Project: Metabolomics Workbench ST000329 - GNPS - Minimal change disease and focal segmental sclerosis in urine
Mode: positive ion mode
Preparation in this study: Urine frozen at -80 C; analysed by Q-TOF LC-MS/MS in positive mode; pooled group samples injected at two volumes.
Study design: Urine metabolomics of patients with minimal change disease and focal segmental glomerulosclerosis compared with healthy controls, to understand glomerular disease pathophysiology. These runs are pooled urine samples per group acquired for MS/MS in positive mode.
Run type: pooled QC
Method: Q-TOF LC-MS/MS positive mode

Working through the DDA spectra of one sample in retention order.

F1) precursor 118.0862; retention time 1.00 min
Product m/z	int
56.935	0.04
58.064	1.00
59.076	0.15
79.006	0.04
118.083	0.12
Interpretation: The ion is C5H12NO2+.
Peak formulas, by exact mass: 58.064: C3H8N+ loss of C2H4O2

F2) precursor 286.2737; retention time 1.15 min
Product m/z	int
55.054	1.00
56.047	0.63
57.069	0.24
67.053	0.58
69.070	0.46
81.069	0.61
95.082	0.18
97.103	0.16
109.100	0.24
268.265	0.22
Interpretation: The ion is C17H36NO2+.
Peak formulas, by exact mass: 55.054: C4H7+ | 57.069: C4H9+ | 67.053: C5H7+ | 69.070: C5H9+ | 81.069: C6H9+ | 109.100: C8H13+

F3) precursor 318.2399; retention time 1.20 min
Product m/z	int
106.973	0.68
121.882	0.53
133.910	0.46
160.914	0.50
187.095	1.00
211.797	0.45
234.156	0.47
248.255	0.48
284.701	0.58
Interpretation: No annotation.

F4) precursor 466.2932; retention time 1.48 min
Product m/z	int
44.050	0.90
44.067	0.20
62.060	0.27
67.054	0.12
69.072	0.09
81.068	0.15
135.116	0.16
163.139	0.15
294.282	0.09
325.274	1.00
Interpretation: lysophosphatidylethanolamine; LPE 17:1; C22H44NO7P; [M+H]+.
Peak formulas, by exact mass: 44.050: C2H6N+ | 62.060: C2H8NO+ | 67.054: C5H7+ | 135.116: C10H15+ | 325.274: C20H37O3+

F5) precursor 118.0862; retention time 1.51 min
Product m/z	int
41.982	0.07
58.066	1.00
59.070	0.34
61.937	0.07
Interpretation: The ion is C5H12NO2+.
Peak formulas, by exact mass: 58.066: C3H8N+ loss of C2H4O2

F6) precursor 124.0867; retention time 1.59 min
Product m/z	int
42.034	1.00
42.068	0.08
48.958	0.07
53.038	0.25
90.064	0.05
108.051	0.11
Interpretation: The ion is C6H10N3+.
Peak formulas, by exact mass: 42.034: C2H4N+ loss of C4H6N2 | 53.038: C4H5+ loss of C2H5N3
Structure candidates for C6H9N3 [M+H]+, most likely first: 3,5-Dimethylpyrazin-2-amine, Cc1cnc(N)c(C)n1, p=0.14 | Ampyzine, CN(C)c1cnccn1, p=0.06 | none of these, p=0.80

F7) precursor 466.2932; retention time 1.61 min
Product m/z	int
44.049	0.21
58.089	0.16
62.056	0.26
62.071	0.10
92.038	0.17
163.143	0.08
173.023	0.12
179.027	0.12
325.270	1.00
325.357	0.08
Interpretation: LPE 17:1, C22H44NO7P, [M+H]+; lysophosphatidylethanolamine by its class-specific fragments.
Peak formulas, by exact mass: 44.049: C2H6N+

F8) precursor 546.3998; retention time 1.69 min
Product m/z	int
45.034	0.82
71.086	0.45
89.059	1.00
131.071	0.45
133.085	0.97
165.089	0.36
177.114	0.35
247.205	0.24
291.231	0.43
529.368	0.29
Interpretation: The ion is C29H56NO8+.
Peak formulas, by exact mass: 45.034: C2H5O+ | 71.086: C5H11+ | 131.071: C6H11O3+ | 247.205: C17H27O+ | 291.231: C19H31O2+
